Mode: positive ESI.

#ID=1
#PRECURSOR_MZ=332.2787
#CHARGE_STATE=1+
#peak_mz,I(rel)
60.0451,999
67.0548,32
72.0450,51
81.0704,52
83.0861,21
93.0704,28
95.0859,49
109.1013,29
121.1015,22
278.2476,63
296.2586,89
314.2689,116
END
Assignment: C18H38NO4+; most likely C18H37NO4 as [M+H]+. No structure assigned. Retention 11.6 min.
Peaks:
60.0451: C2H6NO+
72.0450: C3H6NO+
81.0704: C6H9+
95.0859: C7H11+
278.2476: C18H32NO+ (loss of 3 H2O)
296.2586: C18H34NO2+ (loss of 2 H2O)
314.2689: C18H36NO3+ (loss of H2O)
Ranked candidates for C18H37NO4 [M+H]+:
OCC(O)CCCCCCCCCCC1CCC(O)C(CO)N1: 14%
other: 86%

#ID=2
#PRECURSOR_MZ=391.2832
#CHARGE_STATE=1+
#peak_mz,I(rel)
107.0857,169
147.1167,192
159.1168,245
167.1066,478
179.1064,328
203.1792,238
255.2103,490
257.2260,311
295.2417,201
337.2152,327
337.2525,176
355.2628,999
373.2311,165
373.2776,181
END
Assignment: Ion formula C24H39O4+; adduct and structure open. Retention 11.6 min.
Peaks:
107.0857: C8H11+
147.1167: C11H15+
159.1168: C12H15+
167.1066: C10H15O2+
179.1064: C11H15O2+
203.1792: C15H23+
255.2103: C19H27+
257.2260: C19H29+
295.2417: C22H31+ (loss of C2H8O4)
337.2525: C24H33O+ (loss of 3 H2O)
355.2628: C24H35O2+ (loss of 2 H2O)

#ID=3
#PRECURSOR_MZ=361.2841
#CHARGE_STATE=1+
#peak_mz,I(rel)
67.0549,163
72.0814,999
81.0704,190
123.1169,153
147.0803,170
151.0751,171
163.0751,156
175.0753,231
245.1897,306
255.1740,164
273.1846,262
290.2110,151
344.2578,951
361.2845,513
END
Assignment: Ion formula C22H37N2O2+; adduct and structure open. Retention 11.6 min.
Peaks:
67.0549: C5H7+
72.0814: C4H10N+
81.0704: C6H9+
123.1169: C9H15+
147.0803: C10H11O+
151.0751: C9H11O2+
163.0751: C10H11O2+
175.0753: C11H11O2+
245.1897: C17H25O+
273.1846: C18H25O2+ (loss of C4H12N2)
290.2110: C18H28NO2+ (loss of C4H9N)
344.2578: C22H34NO2+ (loss of NH3)
361.2845: C22H37N2O2+ (precursor)

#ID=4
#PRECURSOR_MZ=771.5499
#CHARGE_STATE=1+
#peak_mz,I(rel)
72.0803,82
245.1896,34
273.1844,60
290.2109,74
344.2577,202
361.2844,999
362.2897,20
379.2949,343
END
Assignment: No annotation. Retention 11.6 min.

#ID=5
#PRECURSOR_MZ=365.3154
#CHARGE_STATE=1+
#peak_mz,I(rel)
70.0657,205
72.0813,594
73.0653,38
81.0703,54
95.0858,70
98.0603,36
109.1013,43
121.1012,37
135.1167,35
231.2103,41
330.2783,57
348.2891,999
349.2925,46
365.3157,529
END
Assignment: Ion formula C22H41N2O2+; adduct and structure open. Retention 11.6 min.
Peaks:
70.0657: C4H8N+
72.0813: C4H10N+
81.0703: C6H9+
95.0858: C7H11+
109.1013: C8H13+
231.2103: C17H27+
330.2783: C22H36NO+ (loss of H2O + NH3)
348.2891: C22H38NO2+ (loss of NH3)
365.3157: C22H41N2O2+ (precursor)

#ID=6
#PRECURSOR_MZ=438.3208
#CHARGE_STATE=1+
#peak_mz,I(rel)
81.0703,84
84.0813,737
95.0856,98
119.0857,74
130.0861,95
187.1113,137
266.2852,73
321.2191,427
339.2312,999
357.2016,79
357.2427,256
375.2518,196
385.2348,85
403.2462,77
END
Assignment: Ion formula C25H44NO5+; adduct and structure open. Retention 11.6 min.
Peaks:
81.0703: C6H9+
95.0856: C7H11+
119.0857: C9H11+
187.1113: C13H15O+
266.2852: C18H36N+
339.2312: C23H31O2+ (loss of C2H13NO3)
357.2427: C23H33O3+ (loss of C2H11NO2)
375.2518: C23H35O4+ (loss of C2H9NO)

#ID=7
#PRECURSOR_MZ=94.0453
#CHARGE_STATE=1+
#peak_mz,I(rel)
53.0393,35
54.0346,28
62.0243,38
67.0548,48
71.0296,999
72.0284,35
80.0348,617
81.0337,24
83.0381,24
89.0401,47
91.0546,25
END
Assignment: No annotation. Retention 11.6 min.

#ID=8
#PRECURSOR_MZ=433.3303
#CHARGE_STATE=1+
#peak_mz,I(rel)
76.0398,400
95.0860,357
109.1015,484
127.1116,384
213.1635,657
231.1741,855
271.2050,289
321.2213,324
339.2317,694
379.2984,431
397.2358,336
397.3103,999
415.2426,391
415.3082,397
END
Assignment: Ion formula C27H45O4+; adduct and structure open. Retention 11.6 min.
Peaks:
95.0860: C7H11+
109.1015: C8H13+
127.1116: C8H15O+
213.1635: C16H21+
231.1741: C16H23O+
271.2050: C19H27O+
379.2984: C27H39O+ (loss of 3 H2O)
397.3103: C27H41O2+ (loss of 2 H2O)
Ranked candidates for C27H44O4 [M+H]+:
Calcitetrol, C=C1C(=CC=C2CCCC3(C)C2CCC3C(C)CCC(O)C(C)(C)O)CC(O)CC1O: 25%
1alpha,23S,25-trihydroxycholecalciferol, C=C1C(=CC=C2CCCC3(C)C2CCC3C(C)CC(O)CC(C)(C)O)CC(O)CC1O: 19%
C=C1C(=CC=C2CCCC3(C)C2CCC3C(C)(O)CCC(O)C(C)C)CC(O)CC1O: 9%
1-alpha-25,26-dihydroxy-vitamin D3, C=C1C(=CC=C2CCCC3(C)C2CCC3C(C)CCCC(C)(O)CO)CC(O)CC1O: 8%
C=C1CCC(O)CC1=CC=C1CCCC2(C)C1CCC2C(C)CCC(O)C(C)(O)CO: 5%
other: 34%

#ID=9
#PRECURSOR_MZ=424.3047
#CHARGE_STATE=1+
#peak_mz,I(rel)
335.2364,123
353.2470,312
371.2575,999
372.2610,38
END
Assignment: Ion formula C24H42NO5+; adduct and structure open. Retention 11.6 min.
Peaks:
335.2364: C24H31O+ (loss of H11NO4)
353.2470: C24H33O2+ (loss of H9NO3)
371.2575: C24H35O3+ (loss of 2 H2O + NH3)

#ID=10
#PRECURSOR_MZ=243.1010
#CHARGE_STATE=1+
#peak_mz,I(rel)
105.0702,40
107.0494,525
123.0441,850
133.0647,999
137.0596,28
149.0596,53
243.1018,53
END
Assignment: Putatively Equol (C15H14O3, [M+H]+): Oc1ccc(C2COc3cc(O)ccc3C2)cc1. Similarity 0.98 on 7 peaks. Retention 11.6 min.
Peaks:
105.0702: C8H9+
107.0494: C7H7O+ hydroxybenzyl
123.0441: C7H7O2+
133.0647: C9H9O+
137.0596: C8H9O2+
149.0596: C9H9O2+ (piece *C1COc2cc(O)ccc2C1)
243.1018: C15H15O3+ (precursor)

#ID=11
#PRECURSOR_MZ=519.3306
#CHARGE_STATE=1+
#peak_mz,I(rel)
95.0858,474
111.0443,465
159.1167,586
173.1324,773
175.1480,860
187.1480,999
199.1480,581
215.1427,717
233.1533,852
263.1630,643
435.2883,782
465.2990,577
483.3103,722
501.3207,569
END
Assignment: Ion formula probably C30H47O7+. Retention 11.7 min.
Peaks:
95.0858: C7H11+
111.0443: C6H7O2+
159.1167: C12H15+
173.1324: C13H17+
175.1480: C13H19+
187.1480: C14H19+
199.1480: C15H19+
215.1427: C15H19O+
233.1533: C15H21O2+
435.2883: C29H39O3+ (loss of CH8O4)
465.2990: C30H41O4+ (loss of 3 H2O)
483.3103: C30H43O5+ (loss of 2 H2O)
501.3207: C30H45O6+ (loss of H2O)

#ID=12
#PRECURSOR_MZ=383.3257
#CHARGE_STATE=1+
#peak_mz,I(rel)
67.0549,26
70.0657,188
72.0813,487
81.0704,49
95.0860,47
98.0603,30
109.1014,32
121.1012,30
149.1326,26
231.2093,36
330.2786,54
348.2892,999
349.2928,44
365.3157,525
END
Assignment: C22H43N2O3+; most likely C22H42N2O3 as [M+H]+. No structure assigned. Retention 11.7 min.
Peaks:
70.0657: C4H8N+
72.0813: C4H10N+
81.0704: C6H9+
95.0860: C7H11+
330.2786: C22H36NO+ (loss of 2 H2O + NH3)
348.2892: C22H38NO2+ (loss of H2O + NH3)
365.3157: C22H41N2O2+ (loss of H2O)

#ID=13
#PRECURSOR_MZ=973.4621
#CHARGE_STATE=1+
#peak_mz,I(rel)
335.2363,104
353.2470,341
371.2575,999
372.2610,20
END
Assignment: Unknown. Retention 11.7 min.

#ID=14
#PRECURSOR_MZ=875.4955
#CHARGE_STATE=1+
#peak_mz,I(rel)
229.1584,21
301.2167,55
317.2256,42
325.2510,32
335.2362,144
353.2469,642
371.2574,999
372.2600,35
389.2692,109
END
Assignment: No confident match or formula. Retention 11.7 min.

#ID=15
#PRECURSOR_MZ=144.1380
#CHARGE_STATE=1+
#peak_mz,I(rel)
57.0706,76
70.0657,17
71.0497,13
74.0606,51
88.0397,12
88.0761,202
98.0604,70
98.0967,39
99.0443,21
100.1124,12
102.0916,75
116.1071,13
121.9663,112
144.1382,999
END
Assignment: C8H18NO+; most likely C8H17NO as [M+H]+. No structure assigned. Retention 11.7 min.
Peaks:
57.0706: C4H9+ (loss of C4H9NO)
70.0657: C4H8N+ (loss of C4H10O)
71.0497: C4H7O+ (loss of C4H11N)
74.0606: C3H8NO+ (loss of C5H10)
88.0761: C4H10NO+ (loss of C4H8)
98.0967: C6H12N+ (loss of C2H6O)
100.1124: C6H14N+ (loss of C2H4O)
102.0916: C5H12NO+ (loss of C3H6)
116.1071: C6H14NO+ (loss of C2H4)
144.1382: C8H18NO+ (precursor)
Ranked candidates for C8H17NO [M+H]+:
Octanamide, CCCCCCCC(N)=O: 49%
other: 51%

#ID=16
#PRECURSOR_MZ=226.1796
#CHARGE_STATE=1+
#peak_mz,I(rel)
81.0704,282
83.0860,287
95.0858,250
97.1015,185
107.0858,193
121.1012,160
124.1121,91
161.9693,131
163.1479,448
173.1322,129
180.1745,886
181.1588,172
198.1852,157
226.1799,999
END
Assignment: Ion formula C13H24NO2+; adduct and structure open. Retention 11.7 min.
Peaks:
81.0704: C6H9+
83.0860: C6H11+
95.0858: C7H11+
97.1015: C7H13+
107.0858: C8H11+
121.1012: C9H13+
124.1121: C8H14N+
163.1479: C12H19+ (loss of CH5NO2)
173.1322: C13H17+ (loss of 2 H2O + NH3)
180.1745: C12H22N+ (loss of CH2O2)
181.1588: C12H21O+ (loss of CH3NO)
198.1852: C12H24NO+ (loss of CO)
226.1799: C13H24NO2+ (precursor)

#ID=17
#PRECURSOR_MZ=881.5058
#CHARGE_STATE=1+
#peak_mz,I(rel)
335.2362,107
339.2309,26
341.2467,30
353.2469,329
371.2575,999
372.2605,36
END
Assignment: Unassigned. Retention 11.7 min.

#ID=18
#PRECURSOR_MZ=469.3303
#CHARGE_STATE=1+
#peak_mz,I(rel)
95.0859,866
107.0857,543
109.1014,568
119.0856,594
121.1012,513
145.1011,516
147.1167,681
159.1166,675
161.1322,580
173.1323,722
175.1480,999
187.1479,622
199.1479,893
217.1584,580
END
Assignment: Ion formula C30H45O4+; adduct and structure open. Retention 11.7 min.
Peaks:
95.0859: C7H11+
107.0857: C8H11+
109.1014: C8H13+
119.0856: C9H11+
121.1012: C9H13+
145.1011: C11H13+
147.1167: C11H15+
159.1166: C12H15+
161.1322: C12H17+
173.1323: C13H17+
175.1480: C13H19+
187.1479: C14H19+
199.1479: C15H19+
217.1584: C15H21O+

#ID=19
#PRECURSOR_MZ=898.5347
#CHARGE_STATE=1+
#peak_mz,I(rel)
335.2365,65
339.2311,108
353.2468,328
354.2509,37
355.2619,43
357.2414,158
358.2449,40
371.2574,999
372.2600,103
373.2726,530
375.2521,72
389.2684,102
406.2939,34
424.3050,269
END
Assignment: Unassigned. Retention 11.7 min.

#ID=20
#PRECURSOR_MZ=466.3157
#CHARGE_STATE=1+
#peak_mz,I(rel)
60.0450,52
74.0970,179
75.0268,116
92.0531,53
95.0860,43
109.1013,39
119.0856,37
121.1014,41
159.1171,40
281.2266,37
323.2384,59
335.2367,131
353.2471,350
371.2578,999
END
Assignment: C26H44NO6+; most likely C26H40O6 as [M+NH4]+. No structure assigned. Retention 11.7 min.
Peaks:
95.0860: C7H11+
121.1014: C9H13+
159.1171: C12H15+
335.2367: C24H31O+
353.2471: C24H33O2+
371.2578: C24H35O3+ (loss of C2H9NO3)

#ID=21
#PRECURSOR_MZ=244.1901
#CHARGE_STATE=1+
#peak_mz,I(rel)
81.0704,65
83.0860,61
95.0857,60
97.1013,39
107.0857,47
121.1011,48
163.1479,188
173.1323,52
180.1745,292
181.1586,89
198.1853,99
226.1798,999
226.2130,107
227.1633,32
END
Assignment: C13H26NO3+; most likely C13H25NO3 as [M+H]+. No structure assigned. Class: Fatty Acyls. Retention 11.7 min.
Peaks:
81.0704: C6H9+
83.0860: C6H11+
95.0857: C7H11+
107.0857: C8H11+
121.1011: C9H13+
163.1479: C12H19+ (loss of CH7NO3)
173.1323: C13H17+ (loss of H9NO3)
180.1745: C12H22N+ (loss of CH2O2 + H2O)
181.1586: C12H21O+ (loss of CH5NO2)
198.1853: C12H24NO+ (loss of CH2O2)
226.1798: C13H24NO2+ (loss of H2O)
Ranked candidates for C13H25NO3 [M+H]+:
13-amino-13-oxotridecanoic acid, NC(=O)CCCCCCCCCCCC(=O)O (in silico): 21%
other: 79%

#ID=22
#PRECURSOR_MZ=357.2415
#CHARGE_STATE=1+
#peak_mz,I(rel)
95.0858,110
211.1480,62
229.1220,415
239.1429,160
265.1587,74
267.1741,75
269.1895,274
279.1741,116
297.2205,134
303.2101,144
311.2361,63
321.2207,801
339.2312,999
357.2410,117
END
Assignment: Ion formula C23H33O3+; adduct and structure open. Class: Steroids and steroid derivatives. Possibly an in-source product of scan 19. Retention 11.7 min.
Peaks:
95.0858: C7H11+
211.1480: C16H19+
229.1220: C15H17O2+
239.1429: C17H19O+
267.1741: C19H23O+ (loss of C4H10O2)
269.1895: C19H25O+ (loss of C4H8O2)
279.1741: C20H23O+ (loss of C3H10O2)
297.2205: C21H29O+ (loss of C2H4O2)
303.2101: C23H27+ (loss of 3 H2O)
311.2361: C22H31O+ (loss of CH2O2)
321.2207: C23H29O+ (loss of 2 H2O)
339.2312: C23H31O2+ (loss of H2O)
357.2410: C23H33O3+ (precursor)

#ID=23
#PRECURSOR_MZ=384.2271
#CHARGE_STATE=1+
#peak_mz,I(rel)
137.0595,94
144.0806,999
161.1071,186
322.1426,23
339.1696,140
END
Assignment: Best formula C22H29N3O3 as [M+H]+; not identified further. Retention 11.7 min.
Peaks:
137.0595: C8H9O2+
144.0806: C10H10N+
161.1071: C10H13N2+
339.1696: C20H23N2O3+ (loss of C2H7N)

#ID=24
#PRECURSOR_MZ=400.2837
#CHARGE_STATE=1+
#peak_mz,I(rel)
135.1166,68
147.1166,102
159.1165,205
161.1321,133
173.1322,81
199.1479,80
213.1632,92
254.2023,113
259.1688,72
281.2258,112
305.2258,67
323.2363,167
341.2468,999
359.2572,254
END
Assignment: Ion formula probably C25H38NO3+. Retention 11.7 min.
Peaks:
135.1166: C10H15+
147.1166: C11H15+
159.1165: C12H15+
161.1321: C12H17+
173.1322: C13H17+
199.1479: C15H19+
213.1632: C16H21+
254.2023: C19H26+•
259.1688: C17H23O2+
281.2258: C21H29+
305.2258: C23H29+ (loss of C2H9NO3)
323.2363: C23H31O+ (loss of C2H7NO2)
341.2468: C23H33O2+ (loss of C2H5NO)
359.2572: C23H35O3+ (loss of C2H3N)

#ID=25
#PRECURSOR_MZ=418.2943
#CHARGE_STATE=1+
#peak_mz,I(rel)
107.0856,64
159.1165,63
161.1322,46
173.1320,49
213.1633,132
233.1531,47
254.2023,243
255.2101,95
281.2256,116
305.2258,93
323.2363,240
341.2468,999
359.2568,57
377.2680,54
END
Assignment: Ion formula C25H40NO4+; adduct and structure open. Retention 11.7 min.
Peaks:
107.0856: C8H11+
159.1165: C12H15+
161.1322: C12H17+
173.1320: C13H17+
213.1633: C16H21+
233.1531: C15H21O2+
254.2023: C19H26+•
255.2101: C19H27+
281.2256: C21H29+
305.2258: C23H29+
323.2363: C23H31O+ (loss of C2H9NO3)
341.2468: C23H33O2+ (loss of C2H7NO2)
377.2680: C23H37O4+ (loss of C2H3N)

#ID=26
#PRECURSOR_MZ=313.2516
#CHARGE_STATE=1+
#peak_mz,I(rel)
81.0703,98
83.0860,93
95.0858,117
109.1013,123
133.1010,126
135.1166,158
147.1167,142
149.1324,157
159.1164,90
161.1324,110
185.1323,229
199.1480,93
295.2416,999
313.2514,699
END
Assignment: Ion formula C22H33O+; adduct and structure open. Class: Steroids and steroid derivatives. Retention 11.8 min.
Peaks:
81.0703: C6H9+
83.0860: C6H11+
95.0858: C7H11+
109.1013: C8H13+
133.1010: C10H13+
135.1166: C10H15+
147.1167: C11H15+
149.1324: C11H17+
159.1164: C12H15+
161.1324: C12H17+
185.1323: C14H17+
199.1480: C15H19+
295.2416: C22H31+ (loss of H2O)
313.2514: C22H33O+ (precursor)

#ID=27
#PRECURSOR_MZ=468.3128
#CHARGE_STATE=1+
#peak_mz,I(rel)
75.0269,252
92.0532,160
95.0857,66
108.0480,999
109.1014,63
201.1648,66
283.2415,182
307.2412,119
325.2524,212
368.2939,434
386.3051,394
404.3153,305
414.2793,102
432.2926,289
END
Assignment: Ion formula probably C26H46NO4S+. Retention 11.8 min.
Peaks:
75.0269: C3H7S+
92.0532: C3H10NS+
95.0857: C7H11+
108.0480: C3H10NOS+
109.1014: C8H13+
283.2415: C21H31+
307.2412: C23H31+
325.2524: C23H33O+
368.2939: C25H38NO+
386.3051: C25H40NO2+ (loss of CH6O2S)
404.3153: C25H42NO3+ (loss of CH4OS)
432.2926: C26H42NO2S+ (loss of 2 H2O)

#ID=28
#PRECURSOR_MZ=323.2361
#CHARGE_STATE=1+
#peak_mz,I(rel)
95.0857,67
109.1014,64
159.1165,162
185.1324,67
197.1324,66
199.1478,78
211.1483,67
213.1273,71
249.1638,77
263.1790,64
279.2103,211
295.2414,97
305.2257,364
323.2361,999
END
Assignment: Ion formula probably C23H31O+. May be an in-source fragment of scan 24. Retention 11.8 min.
Peaks:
95.0857: C7H11+
109.1014: C8H13+
159.1165: C12H15+
185.1324: C14H17+
197.1324: C15H17+
199.1478: C15H19+
211.1483: C16H19+
213.1273: C15H17O+
249.1638: C19H21+ (loss of C4H10O)
263.1790: C20H23+ (loss of C3H8O)
279.2103: C21H27+ (loss of C2H4O)
295.2414: C22H31+ (loss of CO)
305.2257: C23H29+ (loss of H2O)
323.2361: C23H31O+ (precursor)

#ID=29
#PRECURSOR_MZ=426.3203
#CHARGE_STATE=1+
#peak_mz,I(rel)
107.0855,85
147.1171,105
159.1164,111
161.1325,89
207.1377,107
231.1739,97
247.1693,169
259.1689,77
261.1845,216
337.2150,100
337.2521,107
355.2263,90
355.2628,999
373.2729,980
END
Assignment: C24H40O5, [M+NH4]+: cholic acid or an isomer (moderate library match). CC(CCC(=O)O)C1CCC2C3C(O)CC4CC(O)CCC4(C)C3CC(O)C12C. Retention 11.8 min.
Peaks:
107.0855: C8H11+
147.1171: C11H15+
159.1164: C12H15+
161.1325: C12H17+
207.1377: C13H19O2+
337.2521: C24H33O+ (loss of H11NO4)
355.2628: C24H35O2+ (loss of H9NO3)
373.2729: C24H37O3+ (loss of 2 H2O + NH3)

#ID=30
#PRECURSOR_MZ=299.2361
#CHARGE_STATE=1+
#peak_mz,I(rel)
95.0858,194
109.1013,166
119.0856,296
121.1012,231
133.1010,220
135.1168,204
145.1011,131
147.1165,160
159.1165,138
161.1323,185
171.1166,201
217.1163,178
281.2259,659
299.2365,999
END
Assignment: Ion formula C21H31O+; adduct and structure open. Retention 11.8 min.
Peaks:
95.0858: C7H11+
109.1013: C8H13+
119.0856: C9H11+
121.1012: C9H13+
133.1010: C10H13+
135.1168: C10H15+
145.1011: C11H13+
147.1165: C11H15+
159.1165: C12H15+
161.1323: C12H17+
171.1166: C13H15+
281.2259: C21H29+ (loss of H2O)
299.2365: C21H31O+ (precursor)

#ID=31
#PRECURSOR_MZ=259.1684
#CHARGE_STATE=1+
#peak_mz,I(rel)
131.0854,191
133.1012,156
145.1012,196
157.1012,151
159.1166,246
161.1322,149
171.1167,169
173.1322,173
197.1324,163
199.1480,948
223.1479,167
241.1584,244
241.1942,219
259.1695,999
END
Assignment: Precursor ion composition C17H23O2+; no structure assigned. Retention 11.8 min.
Peaks:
131.0854: C10H11+
133.1012: C10H13+
145.1012: C11H13+
157.1012: C12H13+
159.1166: C12H15+
161.1322: C12H17+ (loss of C5H6O2)
171.1167: C13H15+ (loss of C4H8O2)
173.1322: C13H17+ (loss of C4H6O2)
197.1324: C15H17+ (loss of C2H6O2)
199.1480: C15H19+ (loss of C2H4O2)
223.1479: C17H19+ (loss of 2 H2O)
241.1584: C17H21O+ (loss of H2O)
259.1695: C17H23O2+ (precursor)

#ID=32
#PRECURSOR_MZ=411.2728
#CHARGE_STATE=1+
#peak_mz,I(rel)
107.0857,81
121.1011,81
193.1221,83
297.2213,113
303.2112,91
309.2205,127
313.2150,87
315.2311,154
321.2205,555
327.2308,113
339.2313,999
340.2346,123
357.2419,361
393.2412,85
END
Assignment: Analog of 3alpha,6beta,7beta,12alpha-Tetrahydroxy-5beta-cholan-24-oic Acid (CC(CCC(=O)O)C1CCC2C3C(O)C(O)C4CC(O)CCC4(C)C3CC(O)C12C); mass difference -14.0157, -CH2. That gives C23H38O6 ([M+H]+). Treat the relationship as a lead only. Retention 11.8 min.
Peaks:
107.0857: C8H11+
121.1011: C9H13+
193.1221: C12H17O2+
309.2205: C22H29O+
321.2205: C23H29O+ (loss of H10O5)
339.2313: C23H31O2+ (loss of H8O4)
357.2419: C23H33O3+ (loss of 3 H2O)

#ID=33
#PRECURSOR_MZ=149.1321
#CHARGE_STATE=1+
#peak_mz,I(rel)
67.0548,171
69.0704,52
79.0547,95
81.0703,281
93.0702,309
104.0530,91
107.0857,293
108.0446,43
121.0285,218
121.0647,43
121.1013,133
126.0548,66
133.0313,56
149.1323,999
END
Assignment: Ion formula C11H17+; adduct and structure open. Retention 11.8 min.
Peaks:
67.0548: C5H7+ (loss of C6H10)
69.0704: C5H9+ (loss of C6H8)
79.0547: C6H7+ (loss of C5H10)
81.0703: C6H9+ (loss of C5H8)
93.0702: C7H9+ (loss of C4H8)
107.0857: C8H11+ (loss of C3H6)
121.1013: C9H13+ (loss of C2H4)
149.1323: C11H17+ (precursor)

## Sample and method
Sample origin: Mus musculus
Sample metadata: treatment: high-fat diet
Project: The effect of Hyperoside in High-fat Fed mus on Metabolism
